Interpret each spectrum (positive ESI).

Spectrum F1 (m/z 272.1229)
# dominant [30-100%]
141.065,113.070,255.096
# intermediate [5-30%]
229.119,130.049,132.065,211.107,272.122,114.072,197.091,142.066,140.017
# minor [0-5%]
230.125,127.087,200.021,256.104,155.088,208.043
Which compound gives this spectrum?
C11H18N3O5+; most likely C11H17N3O5 as [M+H]+. No structure assigned. Likely class: Carboxylic acids and derivatives. Estimated probability 0.98. tR 1.7 min.
Annotated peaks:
272.122: precursor
255.096: C11H15N2O5+
211.107: C10H15N2O3+
197.091: C9H13N2O3+
141.065: C6H9N2O2+
132.065: C5H10NO3+
130.049: C5H8NO3+
113.070: C5H9N2O+
Candidates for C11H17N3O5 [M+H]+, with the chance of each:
NC(=O)N1CCCC1C(=O)N1CC(O)CC1C(=O)O (in silico) 0.14
NC(=O)N1CCCC1C(=O)N1CCOC(C(=O)O)C1 (in silico) 0.03
none of these 0.83

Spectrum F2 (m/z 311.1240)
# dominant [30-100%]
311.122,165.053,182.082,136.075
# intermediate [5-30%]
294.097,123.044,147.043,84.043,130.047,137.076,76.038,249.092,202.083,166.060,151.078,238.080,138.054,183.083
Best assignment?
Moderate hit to Glutamyltyrosine, NC(CCC(O)=NC(Cc1ccc(O)cc1)C(=O)O)C(=O)O; C14H18N2O6 as [M+H]+. The formula is firmer than the structure. Belongs to Carboxylic acids and derivatives. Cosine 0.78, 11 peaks. tR 2.0 min.
Annotated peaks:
311.122: precursor
294.097: C14H16NO6+
182.082: C12H10N2+•
165.053: C9H9O3+
147.043: C9H7O2+
136.075: C8H10NO+
123.044: C7H7O2+
84.043: C4H6NO+

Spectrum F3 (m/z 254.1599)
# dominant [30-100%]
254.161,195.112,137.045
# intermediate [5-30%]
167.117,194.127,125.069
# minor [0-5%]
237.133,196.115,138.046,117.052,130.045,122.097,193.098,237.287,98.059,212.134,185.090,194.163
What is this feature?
C11H20N5O2+; most likely C11H19N5O2 as [M+H]+. No structure assigned. Likely class: Carboxylic acids and derivatives. Estimated probability 0.95. tR 1.3 min.
Annotated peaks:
254.161: precursor
237.133: C11H17N4O2+
195.112: C10H15N2O2+
194.127: C10H16N3O+
167.117: C9H15N2O+
137.045: C5H5N4O+
Candidates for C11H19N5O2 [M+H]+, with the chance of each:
Verpacamide A, NC(N)=NCCCC1NC(=O)C2CCCN2C1=O 0.51
none of these 0.49

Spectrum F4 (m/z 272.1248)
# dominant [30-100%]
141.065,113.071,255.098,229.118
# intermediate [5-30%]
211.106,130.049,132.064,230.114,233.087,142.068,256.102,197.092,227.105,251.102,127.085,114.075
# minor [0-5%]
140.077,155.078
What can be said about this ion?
C11H18N3O5+; most likely C11H17N3O5 as [M+H]+. No structure assigned. Likely class: Carboxylic acids and derivatives. Estimated probability 0.97. tR 1.5 min.
Annotated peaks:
229.118: C10H17N2O4+
211.106: C10H15N2O3+
197.092: C9H13N2O3+
141.065: C6H9N2O2+
132.064: C5H10NO3+
130.049: C5H8NO3+
127.085: C6H11N2O+
113.071: C5H9N2O+
Candidates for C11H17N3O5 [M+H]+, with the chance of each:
NC(=O)N1CCCC1C(=O)N1CC(O)CC1C(=O)O (in silico) 0.14
NC(=O)N1CCCC1C(=O)N1CCOC(C(=O)O)C1 (in silico) 0.03
none of these 0.83

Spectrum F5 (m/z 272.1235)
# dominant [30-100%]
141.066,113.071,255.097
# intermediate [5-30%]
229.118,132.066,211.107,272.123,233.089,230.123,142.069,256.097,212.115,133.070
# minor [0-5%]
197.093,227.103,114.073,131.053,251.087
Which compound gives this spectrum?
C11H18N3O5+; most likely C11H17N3O5 as [M+H]+. No structure assigned. Likely class: Carboxylic acids and derivatives. Estimated probability 0.98. tR 1.8 min.
Annotated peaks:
272.123: precursor
255.097: C11H15N2O5+
229.118: C10H17N2O4+
211.107: C10H15N2O3+
141.066: C6H9N2O2+
113.071: C5H9N2O+
Candidates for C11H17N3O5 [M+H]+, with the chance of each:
NC(=O)N1CCCC1C(=O)N1CC(O)CC1C(=O)O (in silico) 0.14
NC(=O)N1CCCC1C(=O)N1CCOC(C(=O)O)C1 (in silico) 0.03
none of these 0.83

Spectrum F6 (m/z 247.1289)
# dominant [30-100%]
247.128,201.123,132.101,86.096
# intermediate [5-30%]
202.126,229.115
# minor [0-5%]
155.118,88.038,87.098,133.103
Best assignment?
The ion is C10H19N2O5+. Estimated probability 1.00. tR 2.0 min.
Annotated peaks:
247.128: precursor
201.123: C9H17N2O3+
155.118: C8H15N2O+
132.101: C6H14NO2+
88.038: C3H6NO2+
86.096: C5H12N+

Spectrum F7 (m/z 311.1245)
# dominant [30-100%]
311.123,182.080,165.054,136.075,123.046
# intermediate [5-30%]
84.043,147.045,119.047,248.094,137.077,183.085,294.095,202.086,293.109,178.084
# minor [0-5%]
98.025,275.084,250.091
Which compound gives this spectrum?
[M+H]+ of C14H18N2O6: Glutamyltyrosine, NC(CCC(=O)NC(Cc1ccc(O)cc1)C(=O)O)C(=O)O, or an isomer much like it. Likely class: Carboxylic acids and derivatives. Estimated probability 0.95. tR 2.0 min.
Annotated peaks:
311.123: precursor
294.095: C14H16NO6+
202.086: C12H12NO2+
182.080: C9H12NO3+
165.054: C9H9O3+
136.075: C8H10NO+
84.043: C4H6NO+
Candidates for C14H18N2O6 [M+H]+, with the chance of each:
Glutamyltyrosine, NC(CCC(=O)NC(Cc1ccc(O)cc1)C(=O)O)C(=O)O 0.43
none of these 0.57

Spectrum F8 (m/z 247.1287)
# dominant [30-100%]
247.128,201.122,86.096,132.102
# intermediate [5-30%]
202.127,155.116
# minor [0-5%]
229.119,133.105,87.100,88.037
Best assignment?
The ion is C10H19N2O5+. Estimated probability 1.00. tR 2.0 min.
Annotated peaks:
247.128: precursor
201.122: C9H17N2O3+
155.116: C8H15N2O+
132.102: C6H14NO2+
86.096: C5H12N+

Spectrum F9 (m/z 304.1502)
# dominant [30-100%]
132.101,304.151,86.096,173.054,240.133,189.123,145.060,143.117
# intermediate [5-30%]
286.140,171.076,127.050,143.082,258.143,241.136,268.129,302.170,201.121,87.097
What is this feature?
C12H22N3O6+; most likely C12H21N3O6 as [M+H]+. No structure assigned. Likely class: Polypeptides. Estimated probability 0.96. tR 2.2 min.
Annotated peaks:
304.151: precursor
286.140: C12H20N3O5+
268.129: C12H18N3O4+
258.143: C11H20N3O4+
240.133: C11H18N3O3+
189.123: C8H17N2O3+
173.054: C6H9N2O4+
171.076: C7H11N2O3+
145.060: C5H9N2O3+
143.117: C7H15N2O+
143.082: C6H11N2O2+
132.101: C6H14NO2+
127.050: C5H7N2O2+
86.096: C5H12N+
Candidates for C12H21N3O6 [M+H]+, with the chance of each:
Asp-Gly-Leu, CC(C)CC(NC(=O)CNC(=O)C(N)CC(=O)O)C(=O)O 0.16
Asp-Gly-Ile, CCC(C)C(NC(=O)CNC(=O)C(N)CC(=O)O)C(=O)O 0.09
none of these 0.75

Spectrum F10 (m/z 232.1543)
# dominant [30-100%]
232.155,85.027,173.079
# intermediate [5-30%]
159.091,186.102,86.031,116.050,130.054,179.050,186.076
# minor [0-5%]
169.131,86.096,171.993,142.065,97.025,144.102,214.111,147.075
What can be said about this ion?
CAR 4:0, C11H21NO4, [M+H]+; acylcarnitine by its class-specific fragments. tR 2.1 min.
Annotated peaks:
232.155: precursor
173.079: C8H13O4+
86.096: C5H12N+

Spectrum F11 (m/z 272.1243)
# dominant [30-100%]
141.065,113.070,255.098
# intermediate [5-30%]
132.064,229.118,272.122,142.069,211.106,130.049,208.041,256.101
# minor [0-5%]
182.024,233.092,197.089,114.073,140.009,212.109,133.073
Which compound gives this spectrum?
C11H18N3O5+; most likely C11H17N3O5 as [M+H]+. No structure assigned. Likely class: Carboxylic acids and derivatives. Estimated probability 0.98. tR 1.5 min.
Annotated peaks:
272.122: precursor
255.098: C11H15N2O5+
229.118: C10H17N2O4+
211.106: C10H15N2O3+
141.065: C6H9N2O2+
132.064: C5H10NO3+
130.049: C5H8NO3+
113.070: C5H9N2O+
Candidates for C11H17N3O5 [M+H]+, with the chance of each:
NC(=O)N1CCCC1C(=O)N1CC(O)CC1C(=O)O (in silico) 0.14
NC(=O)N1CCCC1C(=O)N1CCOC(C(=O)O)C1 (in silico) 0.03
none of these 0.83

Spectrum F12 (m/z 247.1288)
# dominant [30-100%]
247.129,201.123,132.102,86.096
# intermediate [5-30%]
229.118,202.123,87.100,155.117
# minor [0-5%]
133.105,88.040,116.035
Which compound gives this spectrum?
The ion is C10H19N2O5+. Estimated probability 1.00. tR 2.0 min.
Annotated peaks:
247.129: precursor
229.118: C10H17N2O4+
201.123: C9H17N2O3+
155.117: C8H15N2O+
132.102: C6H14NO2+
86.096: C5H12N+

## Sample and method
Species: Homo sapiens
Acquired on: maXis
Study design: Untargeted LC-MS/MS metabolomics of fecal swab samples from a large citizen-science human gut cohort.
Material: feces
Clinical group: unhealthy (not otherwise specified)
Extract: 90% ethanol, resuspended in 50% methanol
Study: AmericanGut3K dataset
Tags: Fecal
MassIVE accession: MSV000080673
